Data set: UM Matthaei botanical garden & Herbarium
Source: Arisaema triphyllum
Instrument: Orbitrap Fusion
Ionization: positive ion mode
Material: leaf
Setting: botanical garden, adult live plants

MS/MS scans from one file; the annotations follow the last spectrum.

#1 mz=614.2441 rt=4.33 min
(167.0701,0.860) C9H11O3+,
(181.0493,0.325) C9H9O4+,
(187.0754,0.051) C12H11O2+,
(219.1008,0.053) C13H15O3+,
(221.0807,0.117) C12H13O4+,
(233.0807,0.365) C13H13O4+,
(235.0963,0.374) C13H15O4+,
(251.0914,0.191) C13H15O5+,
(263.0911,0.172) C14H15O5+,
(281.1015,0.090) C14H17O6+,
(303.0495,0.098) C15H11O7+,
(304.0524,0.136),
(305.0552,0.112),
(306.0577,0.087),
(387.1428,0.142) C21H23O7+,
(399.1436,0.171),
(417.1539,1.000) C22H25O8+,
(435.1643,0.105) C22H27O9+
#2 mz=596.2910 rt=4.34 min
(85.0288,0.062) C4H5O2+,
(100.0396,1.000) C4H6NO2+,
(103.0391,0.046) C4H7O3+,
(127.0392,0.106) C6H7O3+,
(145.0493,0.094) C6H9O4+,
(163.0599,0.100) C6H11O5+,
(272.1852,0.245) C14H26NO4+,
(287.0547,0.044) C15H11O6+,
(288.0584,0.056),
(290.1959,0.413) C14H28NO5+,
(307.1031,0.045) C12H19O9+
#3 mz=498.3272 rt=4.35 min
(85.0289,0.054) C4H5O2+,
(318.2641,0.146) C17H36NO4+,
(336.2740,1.000) C17H38NO5+,
(498.3269,0.537) C23H48NO10+ precursor
#4 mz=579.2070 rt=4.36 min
(167.0702,1.000) C9H11O3+,
(173.0596,0.162) C11H9O2+,
(181.0495,0.260) C9H9O4+,
(205.0856,0.071) C12H13O3+,
(233.0805,0.284) C13H13O4+,
(235.0963,0.176) C13H15O4+,
(303.0508,0.040) C15H11O7+,
(387.1436,0.686) C21H23O7+,
(417.1538,0.465) C22H25O8+,
(579.2070,0.932) C28H35O13+ precursor
#5 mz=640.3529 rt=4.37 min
(85.0289,0.070) C4H5O2+,
(102.0553,0.133) C4H8NO2+,
(103.0392,0.053) C4H7O3+,
(127.0390,0.130) C6H7O3+,
(145.0494,0.064) C6H9O4+,
(298.2378,0.072) C17H32NO3+,
(316.2480,0.313) C17H34NO4+,
(334.2585,0.902) C17H36NO5+,
(376.2693,0.061) C19H38NO6+,
(640.3533,1.000) C29H54NO14+ precursor
#6 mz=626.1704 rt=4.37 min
(71.0496,0.073) C4H7O+,
(85.0289,0.134) C4H5O2+,
(129.0548,0.097) C6H9O3+,
(273.0384,0.181) C14H9O6+,
(301.0340,1.000) C15H9O7+
#7 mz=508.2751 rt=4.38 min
(81.0705,0.046) C6H9+,
(84.0449,0.061) C4H6NO+,
(85.0289,0.045) C4H5O2+,
(95.0859,0.059) C7H11+,
(96.0447,0.114) C5H6NO+,
(100.0396,0.661) C4H6NO2+,
(112.0395,0.116) C5H6NO2+,
(175.1480,0.060) C13H19+,
(274.1798,0.125) C17H24NO2+,
(292.1905,0.213),
(310.2009,0.608) C17H28NO4+,
(328.2114,1.000) C17H30NO5+,
(346.2217,0.055) C17H32NO6+
#8 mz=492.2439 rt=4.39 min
(83.0496,0.121) C5H7O+,
(85.0289,0.250) C4H5O2+,
(95.0494,0.120) C6H7O+,
(105.0185,0.189) C3H5O4+,
(109.0650,0.664) C7H9O+,
(109.1015,0.186) C8H13+,
(121.1011,0.130) C9H13+,
(127.0390,0.410) C6H7O3+,
(133.1012,0.461) C10H13+,
(139.1116,0.168) C9H15O+,
(145.0495,0.185) C6H9O4+,
(147.1169,0.135) C11H15+,
(149.1324,0.176) C11H17+,
(153.0909,0.307) C9H13O2+,
(173.1323,0.618) C13H17+,
(191.1429,1.000) C13H19O+,
(209.1535,0.725) C13H21O2+,
(227.1644,0.134) C13H23O3+
#9 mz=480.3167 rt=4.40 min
(85.0289,0.061) C4H5O2+,
(102.0553,0.050) C4H8NO2+,
(240.2320,0.048) C15H30NO+,
(264.2317,0.055),
(282.2424,0.136) C17H32NO2+,
(300.2531,0.320) C17H34NO3+,
(318.2635,1.000) C17H36NO4+,
(360.2737,0.043) C19H38NO5+,
(462.3054,0.045) C23H44NO8+,
(480.3166,0.706) C23H46NO9+ precursor
#10 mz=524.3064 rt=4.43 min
(69.0341,0.086) C4H5O+,
(85.0291,0.135) C4H5O2+,
(87.0445,0.167) C4H7O2+,
(95.0860,0.086) C7H11+,
(97.0288,0.224) C5H5O2+,
(107.0856,0.091) C8H11+,
(115.0392,0.608) C5H7O3+,
(121.1015,0.210) C9H13+,
(127.0390,0.062) C6H7O3+,
(133.0496,0.539) C5H9O4+,
(135.1170,0.063) C10H15+,
(137.1325,0.059) C10H17+,
(145.0495,0.083) C6H9O4+,
(150.0760,0.093) C5H12NO4+,
(175.1485,0.042),
(177.1638,1.000) C13H21+,
(195.1743,0.217) C13H23O+,
(213.1851,0.064) C13H25O2+
#11 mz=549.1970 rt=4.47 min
(85.0290,0.101) C4H5O2+,
(149.0598,0.153) C9H9O2+,
(161.0596,0.302) C10H9O2+,
(167.0702,0.048) C9H11O3+,
(177.0545,1.000) C10H9O3+,
(191.0701,0.079) C11H11O3+,
(192.0778,0.053),
(193.0496,0.054) C10H9O4+,
(193.0859,0.258) C11H13O3+,
(207.0651,0.077) C11H11O4+,
(207.1381,0.071) C13H19O2+,
(215.0703,0.051) C13H11O3+,
(337.1061,0.053) C20H17O5+,
(369.1338,0.044) C21H21O6+
#12 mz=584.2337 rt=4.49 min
(149.0596,0.139) C9H9O2+,
(161.0596,0.322) C10H9O2+,
(163.0391,0.071) C9H7O3+,
(167.0702,0.155) C9H11O3+,
(177.0546,1.000) C10H9O3+,
(191.0701,0.127) C11H11O3+,
(192.0778,0.115) C11H12O3+•,
(193.0494,0.087) C10H9O4+,
(193.0859,0.483) C11H13O3+,
(195.0651,0.183) C10H11O4+,
(207.0651,0.125) C11H11O4+,
(209.0809,0.076) C11H13O4+,
(215.0704,0.081) C13H11O3+,
(225.0753,0.138) C11H13O5+,
(233.0806,0.074) C13H13O4+,
(337.1071,0.090),
(369.1328,0.138),
(387.1430,0.099) C21H23O7+
#13 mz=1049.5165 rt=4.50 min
(85.0289,0.301) C4H5O2+,
(113.0235,0.101) C5H5O3+,
(115.0756,0.056) C6H11O2+,
(129.0547,0.180) C6H9O3+,
(139.0752,0.049) C8H11O2+,
(145.0498,0.048) C6H9O4+,
(147.0651,0.056) C6H11O4+,
(167.1069,0.044) C10H15O2+,
(241.0706,0.040) C11H13O6+,
(251.1792,0.343) C19H23+,
(259.0816,0.041) C11H15O7+,
(269.1897,1.000) C19H25O+,
(281.2267,0.040) C21H29+,
(287.2003,0.564) C19H27O2+,
(395.2947,0.087) C27H39O2+,
(413.3046,0.143) C27H41O3+,
(431.3144,0.086) C27H43O4+
#14 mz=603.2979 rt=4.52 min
(203.0526,0.031) C6H12NaO6+,
(423.2352,0.130) C21H36NaO7+,
(425.2504,0.404) C21H38NaO7+,
(603.2981,1.000) C27H48NaO13+ precursor
#15 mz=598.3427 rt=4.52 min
(71.0498,0.116) C4H7O+,
(81.0704,0.119) C6H9+,
(85.0290,0.148) C4H5O2+,
(119.0856,0.261) C9H11+,
(123.1170,0.191) C9H15+,
(127.1118,0.244) C8H15O+,
(133.1012,0.201) C10H13+,
(135.1168,0.573) C10H15+,
(143.1066,0.356) C8H15O2+,
(147.1166,0.129) C11H15+,
(161.1322,0.154) C12H17+,
(203.1794,0.851) C15H23+,
(205.0858,0.263) C12H13O3+,
(221.1898,1.000) C15H25O+,
(287.0547,0.226) C15H11O6+,
(288.0582,0.306),
(289.0607,0.248),
(290.0634,0.201) C11H14O9+•
#16 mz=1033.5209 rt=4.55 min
(85.0289,0.314) C4H5O2+,
(97.0287,0.048) C5H5O2+,
(109.0650,0.047) C7H9O+,
(115.0391,0.048) C5H7O3+,
(115.0755,0.050) C6H11O2+,
(127.0388,0.047) C6H7O3+,
(129.0547,0.205) C6H9O3+,
(139.0754,0.043) C8H11O2+,
(147.0651,0.095) C6H11O4+,
(167.1062,0.059) C10H15O2+,
(251.1791,0.349) C19H23+,
(269.1897,1.000) C19H25O+,
(287.2002,0.572) C19H27O2+,
(395.2940,0.079) C27H39O2+,
(413.3041,0.126) C27H41O3+,
(431.3153,0.076) C27H43O4+
#17 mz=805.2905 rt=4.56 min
(167.0701,0.627) C9H11O3+,
(173.0597,0.122) C11H9O2+,
(177.0550,0.082) C10H9O3+,
(181.0494,0.582) C9H9O4+,
(205.0861,0.108) C12H13O3+,
(209.0805,0.127) C11H13O4+,
(233.0806,0.216) C13H13O4+,
(234.0887,0.085),
(235.0960,0.204) C13H15O4+,
(357.1332,0.302) C20H21O6+,
(385.1276,1.000) C21H21O7+,
(387.1419,0.154),
(397.1289,0.104) C22H21O7+,
(403.1381,0.080) C21H23O8+,
(415.1398,0.115) C22H23O8+,
(417.1533,0.404) C22H25O8+,
(643.2375,0.557) C33H39O13+,
(805.2824,0.108) C39H49O18+ precursor
#18 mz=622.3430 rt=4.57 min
(85.0289,0.072) C4H5O2+,
(102.0553,1.000) C4H8NO2+,
(103.0394,0.049) C4H7O3+,
(127.0391,0.122) C6H7O3+,
(145.0496,0.093) C6H9O4+,
(163.0595,0.047) C6H11O5+,
(262.2165,0.078) C17H28NO+,
(280.2269,0.219) C17H30NO2+,
(298.2376,0.158) C17H32NO3+,
(316.2480,0.518) C17H34NO4+,
(408.1494,0.054) C16H26NO11+,
(586.3214,0.076) C29H48NO11+,
(604.3332,0.048) C29H50NO12+,
(622.3426,0.646) C29H52NO13+ precursor
#19 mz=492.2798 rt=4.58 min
(84.0449,0.182) C4H6NO+,
(85.0289,0.077) C4H5O2+,
(95.0858,0.051) C7H11+,
(96.0448,0.149) C5H6NO+,
(100.0396,0.742) C4H6NO2+,
(112.0395,0.120) C5H6NO2+,
(177.1638,0.056) C13H21+,
(195.1745,0.043) C13H23O+,
(276.1956,0.192),
(294.2061,0.296) C17H28NO3+,
(312.2165,1.000) C17H30NO4+,
(330.2273,0.333) C17H32NO5+,
(474.2690,0.047) C23H40NO9+
#20 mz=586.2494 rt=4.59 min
(161.0596,0.232) C10H9O2+,
(167.0701,0.054) C9H11O3+,
(177.0545,0.044) C10H9O3+,
(179.0703,0.181) C10H11O3+,
(181.0859,0.094) C10H13O3+,
(191.0699,0.073) C11H11O3+,
(192.0782,0.083),
(193.0858,1.000) C11H13O3+,
(197.0807,0.264) C10H13O4+,
(209.0804,0.088) C11H13O4+,
(223.0962,0.098) C12H15O4+,
(235.0963,0.044) C13H15O4+,
(357.1330,0.255),
(389.1588,0.415) C21H25O7+,
(407.1690,0.077) C21H27O8+

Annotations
1 (614.2441): C28H40NO14+; most likely C28H36O14 as [M+NH4]+. No structure assigned. Estimated probability 0.99.
Ranked candidates for C28H36O14 [M+NH4]+: COc1cc(C2OCC(C(=O)c3c(OC)cc(OC4OC(CO)C(O)C(O)C4O)cc3OC)C2CO)cc(OC)c1O (0.06); COc1cc(C2OC(C(=O)c3cc(OC)c(OC4OC(CO)C(O)C(O)C4O)c(OC)c3)CC2CO)cc(OC)c1O (0.06); COc1cc(C2OCC3(OC4OC(CO)C(O)C(O)C4O)C(c4cc(OC)c(O)c(OC)c4)OCC23)cc(OC)c1O (0.05); something else (0.83)
2 (596.2910): Tentative composition C26H46NO14+.
3 (498.3272): Composition C23H48NO10+; not identified further. Class: Fatty Acyls.
4 (579.2070): Composition C28H35O13+; not identified further. Class: Lignan glycosides. Estimated probability 1.00.
Ranked candidates for C28H36O14 [M+H-H2O]+: COc1cc(C2OCC3(OC4OC(CO)C(O)C(O)C4O)C(c4cc(OC)c(O)c(OC)c4)OCC23)cc(OC)c1O (0.15); something else (0.85)
5 (640.3529): Tentative composition C29H54NO14+. Estimated probability 0.81.
6 (626.1704): C27H32NO16+; most likely C27H28O16 as [M+NH4]+. No structure assigned.
7 (508.2751): Composition C23H42NO11+; not identified further.
8 (492.2439): C22H38NO11+; most likely C22H34O11 as [M+NH4]+. No structure assigned.
9 (480.3167): Composition C23H46NO9+; not identified further. Class: Fatty Acyls.
10 (524.3064): C24H42O11, [M+NH4]+, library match (level 2). SMILES CC(O)C=CC1C(C)CC(OC2OC(COC3OCC(O)(CO)C3O)C(O)C(O)C2O)CC1(C)C Regioisomers cannot be ruled out by MS2.
11 (549.1970): Composition C27H33O12+; not identified further. Estimated probability 1.00.
12 (584.2337): C27H38NO13+; most likely C27H34O13 as [M+NH4]+. No structure assigned. Estimated probability 0.99.
Ranked candidates for C27H34O13 [M+NH4]+: COc1cc(C=CCO)cc2c1OC(CO)C(c1cc(OC)c(OC3OC(CO)C(O)C(O)C3O)c(OC)c1)O2 (in silico) (0.15); something else (0.85)
13 (1049.5165): Composition C50H81O23+; not identified further. Estimated probability 0.94.
14 (603.2979): C27H48NaO13+; most likely C27H48O13 as [M+Na]+. No structure assigned.
Ranked candidates for C27H48O13 [M+Na]+: C=CC(C)(CCC=C(C)CCC(OC1OC(CO)C(O)C(O)C1O)C(C)(C)O)OC1OC(CO)C(O)C(O)C1O (in silico) (0.13); C=CC(C)(CCC=C(C)CCC(O)C(C)(C)OC1OC(CO)C(O)C(O)C1O)OC1OC(CO)C(O)C(O)C1O (in silico) (0.05); something else (0.82)
15 (598.3427): C27H52NO13+; most likely C27H48O13 as [M+NH4]+. No structure assigned.
16 (1033.5209): Composition C50H81O22+; not identified further.
17 (805.2905): Composition C39H49O18+; not identified further. Class: Lignan glycosides. Estimated probability 0.94.
18 (622.3430): Composition C29H52NO13+; not identified further. Class: Saccharolipids.
19 (492.2798): Composition C23H42NO10+; not identified further.
20 (586.2494): C27H40NO13+; most likely C27H36O13 as [M+NH4]+. No structure assigned. Estimated probability 0.99.
